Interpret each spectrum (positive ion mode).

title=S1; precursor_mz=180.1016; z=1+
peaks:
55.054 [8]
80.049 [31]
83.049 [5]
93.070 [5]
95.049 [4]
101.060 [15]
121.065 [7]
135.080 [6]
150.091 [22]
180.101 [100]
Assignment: The ion is C10H14NO2+. Estimated probability 0.99. Eluted at 165 s.

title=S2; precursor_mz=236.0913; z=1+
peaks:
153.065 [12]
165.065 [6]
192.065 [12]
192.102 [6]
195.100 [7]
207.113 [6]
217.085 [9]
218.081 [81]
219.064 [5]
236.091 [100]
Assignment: The ion is C12H14NO4+. Estimated probability 0.98. Eluted at 165 s.

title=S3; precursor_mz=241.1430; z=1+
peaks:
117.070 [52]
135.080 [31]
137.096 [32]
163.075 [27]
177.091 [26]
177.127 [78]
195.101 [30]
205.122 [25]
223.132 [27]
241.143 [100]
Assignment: Likely formula C13H20O4 ([M+H]+, ion C13H21O4+). Estimated probability 0.94. Eluted at 166 s.

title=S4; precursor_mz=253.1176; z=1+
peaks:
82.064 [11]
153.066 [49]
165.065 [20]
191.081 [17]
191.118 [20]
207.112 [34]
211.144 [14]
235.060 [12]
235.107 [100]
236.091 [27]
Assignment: The ion is C12H17N2O4+. Estimated probability 0.99. Eluted at 167 s.

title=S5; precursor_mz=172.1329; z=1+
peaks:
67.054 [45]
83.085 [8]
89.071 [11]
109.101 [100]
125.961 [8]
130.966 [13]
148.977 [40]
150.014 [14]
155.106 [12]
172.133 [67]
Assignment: Likely formula C9H14O2 ([M+NH4]+, ion C9H18NO2+). Estimated probability 0.92. Eluted at 168 s.

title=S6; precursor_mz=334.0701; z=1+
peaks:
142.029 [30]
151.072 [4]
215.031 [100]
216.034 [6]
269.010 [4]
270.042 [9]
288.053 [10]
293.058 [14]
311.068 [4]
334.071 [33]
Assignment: Unassigned. Eluted at 169 s.

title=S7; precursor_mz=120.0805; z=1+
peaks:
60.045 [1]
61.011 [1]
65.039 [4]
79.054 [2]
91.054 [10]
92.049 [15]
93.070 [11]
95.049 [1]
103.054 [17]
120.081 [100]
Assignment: The ion is C8H10N+. May be an in-source fragment. Estimated probability 1.00. Eluted at 170 s.

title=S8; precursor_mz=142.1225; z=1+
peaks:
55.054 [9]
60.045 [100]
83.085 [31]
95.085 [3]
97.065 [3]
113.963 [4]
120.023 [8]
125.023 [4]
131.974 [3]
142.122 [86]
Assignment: Likely formula C8H15NO ([M+H]+, ion C8H16NO+). Estimated probability 0.93. Eluted at 171 s.
Candidates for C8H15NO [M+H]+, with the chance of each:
47% N-Cyclohexylacetamide, CC(=O)NC1CCCCC1
53% not listed

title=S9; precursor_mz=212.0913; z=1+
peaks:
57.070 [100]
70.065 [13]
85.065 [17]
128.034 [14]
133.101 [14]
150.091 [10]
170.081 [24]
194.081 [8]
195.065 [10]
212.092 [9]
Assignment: The ion is C10H14NO4+. Estimated probability 1.00. Eluted at 173 s.

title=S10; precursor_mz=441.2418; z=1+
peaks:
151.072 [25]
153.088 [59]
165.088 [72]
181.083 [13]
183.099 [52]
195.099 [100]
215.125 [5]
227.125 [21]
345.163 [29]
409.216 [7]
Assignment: Unassigned. Eluted at 174 s.

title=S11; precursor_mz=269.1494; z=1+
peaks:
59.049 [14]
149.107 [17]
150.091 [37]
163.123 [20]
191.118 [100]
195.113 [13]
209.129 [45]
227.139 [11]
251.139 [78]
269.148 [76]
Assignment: Level 4: C13H20N2O4 | [M+H]+. Eluted at 177 s.

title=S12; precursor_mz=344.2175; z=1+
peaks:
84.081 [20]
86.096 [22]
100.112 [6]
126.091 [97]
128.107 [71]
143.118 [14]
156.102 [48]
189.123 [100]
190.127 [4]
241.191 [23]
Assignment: Likely formula C16H29N3O5 ([M+H]+, ion C16H30N3O5+). Estimated probability 0.98. Eluted at 178 s.
Candidates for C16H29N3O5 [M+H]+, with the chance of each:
15% CC(=O)NCCCCC(NC(=O)C(CC(C)C)NC(C)=O)C(=O)O (in silico)
4% CCC(C)C(NC(C)=O)C(=O)NC(CCCCNC(C)=O)C(=O)O (in silico)
81% not listed

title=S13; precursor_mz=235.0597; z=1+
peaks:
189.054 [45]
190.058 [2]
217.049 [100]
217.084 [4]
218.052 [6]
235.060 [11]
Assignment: Likely formula C12H10O5 ([M+H]+, ion C12H11O5+). Estimated probability 0.94. Eluted at 179 s.
Candidates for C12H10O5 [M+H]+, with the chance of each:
12% Cc1cc(=O)c2c(CC(=O)O)cc(O)cc2o1
8% Anhydrobrazilic Acid, COc1ccc2c(=O)c(CC(=O)O)coc2c1
4% 6-acetyl-5,7-dihydroxy-2-methylchromen-4-one, CC(=O)c1c(O)cc2oc(C)cc(=O)c2c1O
76% not listed

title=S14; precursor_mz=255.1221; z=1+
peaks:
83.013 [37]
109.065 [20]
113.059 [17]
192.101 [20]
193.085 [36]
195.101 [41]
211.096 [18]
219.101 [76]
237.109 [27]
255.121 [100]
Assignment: Likely formula C13H18O5 ([M+H]+, ion C13H19O5+). Estimated probability 0.97. Eluted at 181 s.
Candidates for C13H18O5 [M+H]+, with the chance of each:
11% CC(=CC(C)(O)C(C)O)c1cc(O)c(C)c(=O)o1 (in silico)
89% not listed

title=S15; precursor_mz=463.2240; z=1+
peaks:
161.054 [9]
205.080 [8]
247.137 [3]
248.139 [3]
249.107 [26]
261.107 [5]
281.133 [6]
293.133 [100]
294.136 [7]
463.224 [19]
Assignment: No annotation. Eluted at 181 s.

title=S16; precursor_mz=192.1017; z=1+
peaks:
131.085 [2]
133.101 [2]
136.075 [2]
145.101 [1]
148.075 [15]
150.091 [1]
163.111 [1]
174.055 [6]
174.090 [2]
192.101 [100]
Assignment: The ion is C11H14NO2+. Estimated probability 1.00. Eluted at 182 s.

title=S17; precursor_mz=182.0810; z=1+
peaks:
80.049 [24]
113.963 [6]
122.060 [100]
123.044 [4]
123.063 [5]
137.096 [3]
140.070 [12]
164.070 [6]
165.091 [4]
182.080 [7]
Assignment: Likely formula C9H11NO3 ([M+H]+, ion C9H12NO3+). Estimated probability 0.99. Eluted at 183 s.

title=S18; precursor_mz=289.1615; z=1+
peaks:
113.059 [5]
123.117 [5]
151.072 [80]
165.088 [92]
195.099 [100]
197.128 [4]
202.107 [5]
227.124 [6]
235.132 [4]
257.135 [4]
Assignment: Likely formula C10H20N6O4 ([M+H]+, ion C10H21N6O4+). Estimated probability 0.94. Eluted at 184 s.
Candidates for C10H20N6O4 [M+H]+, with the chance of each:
50% COCN(CO)c1nc(N)nc(N(COC)COC)n1
13% COCNc1nc(NCOC)nc(N(CO)COC)n1
37% not listed

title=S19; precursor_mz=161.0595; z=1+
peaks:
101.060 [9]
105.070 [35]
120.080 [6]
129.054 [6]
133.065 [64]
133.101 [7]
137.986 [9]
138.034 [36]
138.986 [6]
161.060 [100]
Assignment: The ion is C10H9O2+. Estimated probability 1.00. Eluted at 184 s.

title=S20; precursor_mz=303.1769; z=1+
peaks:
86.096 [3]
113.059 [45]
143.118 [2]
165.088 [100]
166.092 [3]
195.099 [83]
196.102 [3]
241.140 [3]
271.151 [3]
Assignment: [M]+ of C11H23N6O4; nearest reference COCN(COC)c1nc(N)nc(N(COC)COC)[nH+]1, or a close isomer. Eluted at 184 s.

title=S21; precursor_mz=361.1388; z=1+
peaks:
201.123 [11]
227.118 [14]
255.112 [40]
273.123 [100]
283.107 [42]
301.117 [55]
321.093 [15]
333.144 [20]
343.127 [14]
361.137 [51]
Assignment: Likely formula C18H20N2O6 ([M+H]+, ion C18H21N2O6+). Estimated probability 0.96. Eluted at 185 s.
Candidates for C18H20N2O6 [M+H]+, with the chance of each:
9% CC1=C(CCC(=O)O)C(=Cc2[nH]c(C=O)c(C)c2CCC(=O)O)NC1=O (in silico)
3% Cc1c(-c2[nH]c(C=O)c(CCC(=O)O)c2C)[nH]c(C=O)c1CCC(=O)O (in silico)
3% Cc1c(C=O)[nH]c(-c2[nH]c(C=O)c(C)c2CCC(=O)O)c1CCC(=O)O (in silico)
85% not listed

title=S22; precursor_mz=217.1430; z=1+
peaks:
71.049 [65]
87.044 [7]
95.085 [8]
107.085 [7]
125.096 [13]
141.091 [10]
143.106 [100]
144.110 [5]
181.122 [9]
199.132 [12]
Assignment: Likely formula C11H20O4 ([M+H]+, ion C11H21O4+). Estimated probability 0.93. Eluted at 187 s.

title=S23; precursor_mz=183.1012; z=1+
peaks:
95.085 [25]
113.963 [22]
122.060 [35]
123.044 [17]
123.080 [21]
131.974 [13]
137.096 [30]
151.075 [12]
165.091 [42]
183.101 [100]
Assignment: The ion is C10H15O3+. Estimated probability 0.99. Eluted at 187 s.

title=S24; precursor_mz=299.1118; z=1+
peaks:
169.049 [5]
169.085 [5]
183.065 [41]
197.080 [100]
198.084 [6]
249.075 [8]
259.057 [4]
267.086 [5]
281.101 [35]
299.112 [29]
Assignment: Likely formula C14H18O7 ([M+H]+, ion C14H19O7+). Estimated probability 0.99. Eluted at 188 s.
Candidates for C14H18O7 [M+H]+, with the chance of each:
10% COc1cc(C(C)(O)C(O)C(C)=CC(=O)O)oc(=O)c1C (in silico)
90% not listed

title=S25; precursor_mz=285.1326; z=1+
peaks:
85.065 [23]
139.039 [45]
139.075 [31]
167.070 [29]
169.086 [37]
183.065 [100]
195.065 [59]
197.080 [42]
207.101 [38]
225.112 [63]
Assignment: Likely formula C14H20O6 ([M+H]+, ion C14H21O6+). Estimated probability 0.99. Eluted at 188 s.

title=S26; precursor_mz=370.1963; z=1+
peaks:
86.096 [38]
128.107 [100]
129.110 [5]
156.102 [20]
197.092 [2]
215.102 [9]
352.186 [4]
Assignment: Likely formula C17H27N3O6 ([M+H]+, ion C17H28N3O6+). Estimated probability 0.86. Eluted at 191 s.

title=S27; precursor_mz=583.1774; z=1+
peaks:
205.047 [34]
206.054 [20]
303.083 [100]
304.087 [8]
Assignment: The ion is C28H32NaO12+. Estimated probability 0.99. Eluted at 192 s.

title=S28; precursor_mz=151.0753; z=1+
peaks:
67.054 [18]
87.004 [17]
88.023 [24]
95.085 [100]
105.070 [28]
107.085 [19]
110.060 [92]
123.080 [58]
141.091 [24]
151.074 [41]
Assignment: The ion is C9H11O2+. Estimated probability 0.91. Eluted at 192 s.

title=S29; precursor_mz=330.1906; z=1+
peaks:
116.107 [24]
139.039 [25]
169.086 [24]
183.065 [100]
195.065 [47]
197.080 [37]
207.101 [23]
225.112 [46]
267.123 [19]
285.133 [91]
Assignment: The ion is C16H28NO6+. Estimated probability 1.00. Eluted at 193 s.

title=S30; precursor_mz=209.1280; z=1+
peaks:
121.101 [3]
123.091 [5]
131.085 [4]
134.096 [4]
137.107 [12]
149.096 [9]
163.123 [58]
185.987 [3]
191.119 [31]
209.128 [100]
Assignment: The ion is C11H17N2O2+. Estimated probability 0.98. Eluted at 193 s.

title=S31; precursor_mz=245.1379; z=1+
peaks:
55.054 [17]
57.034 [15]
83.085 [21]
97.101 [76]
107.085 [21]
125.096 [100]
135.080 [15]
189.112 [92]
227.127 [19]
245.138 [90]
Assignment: Level 3: related to the [M+H]+ ion of Diethyl 2-methyl-3-oxosuccinate, CCOC(=O)C(=O)C(C)C(=O)OCC, with +C3H6 (+42.0470 Da). Ion C12H21O5+, neutral C12H20O5. Treat the relationship as a lead only. Eluted at 194 s.

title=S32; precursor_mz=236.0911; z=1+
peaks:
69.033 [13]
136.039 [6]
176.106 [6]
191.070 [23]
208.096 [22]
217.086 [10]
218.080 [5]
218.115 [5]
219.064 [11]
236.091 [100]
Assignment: The ion is C12H14NO4+. Estimated probability 0.98. Eluted at 195 s.

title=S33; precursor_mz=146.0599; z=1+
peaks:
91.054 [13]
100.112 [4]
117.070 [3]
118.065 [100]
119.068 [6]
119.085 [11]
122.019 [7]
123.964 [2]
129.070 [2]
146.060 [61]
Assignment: The ion is C9H8NO+. Estimated probability 1.00. Eluted at 196 s.

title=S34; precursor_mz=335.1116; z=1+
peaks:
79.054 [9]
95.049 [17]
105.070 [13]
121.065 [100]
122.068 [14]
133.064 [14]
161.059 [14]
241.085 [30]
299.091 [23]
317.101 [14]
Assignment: Ion formula probably C17H19O7+. Estimated probability 0.81. Eluted at 196 s.

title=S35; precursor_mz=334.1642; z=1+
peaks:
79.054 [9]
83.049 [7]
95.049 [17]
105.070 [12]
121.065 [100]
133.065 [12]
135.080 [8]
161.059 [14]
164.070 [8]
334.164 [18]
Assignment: The ion is C18H24NO5+. Estimated probability 1.00. Eluted at 197 s.

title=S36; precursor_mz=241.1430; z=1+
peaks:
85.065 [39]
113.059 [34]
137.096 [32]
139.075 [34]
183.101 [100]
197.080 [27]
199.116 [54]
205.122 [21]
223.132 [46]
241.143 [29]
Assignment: Likely formula C13H20O4 ([M+H]+, ion C13H21O4+). Estimated probability 0.93. Eluted at 198 s.

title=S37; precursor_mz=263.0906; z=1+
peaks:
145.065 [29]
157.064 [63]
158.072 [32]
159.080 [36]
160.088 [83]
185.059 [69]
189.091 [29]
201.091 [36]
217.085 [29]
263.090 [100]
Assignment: The ion is C14H15O5+. Estimated probability 0.99. Eluted at 199 s.
Candidates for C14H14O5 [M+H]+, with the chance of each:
6% COc1cc(C)c2c(c1)C1OC(=O)CC1(C)OC2=O
5% COC(=O)C12CC(=O)OC1c1cc(OC)ccc1C2
5% CC=C1C(=O)OC23C=CC4C(OC)=COC(OC12)C43 (in silico)
3% COC(=O)C1=CC2C=C(C)C1C1(CCC(=O)O1)C2=O
81% not listed

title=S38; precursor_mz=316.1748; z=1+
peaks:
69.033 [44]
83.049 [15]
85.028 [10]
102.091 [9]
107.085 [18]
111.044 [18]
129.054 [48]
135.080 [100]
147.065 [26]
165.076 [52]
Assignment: The ion is C15H26NO6+. Estimated probability 0.99. Eluted at 200 s.

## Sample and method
Source: Alternaria
Mass spectrometer: Q Exactive
Sample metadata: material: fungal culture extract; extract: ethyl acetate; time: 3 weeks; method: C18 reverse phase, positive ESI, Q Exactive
Project: Chemical and Genetic Fungal Diversity
Accession: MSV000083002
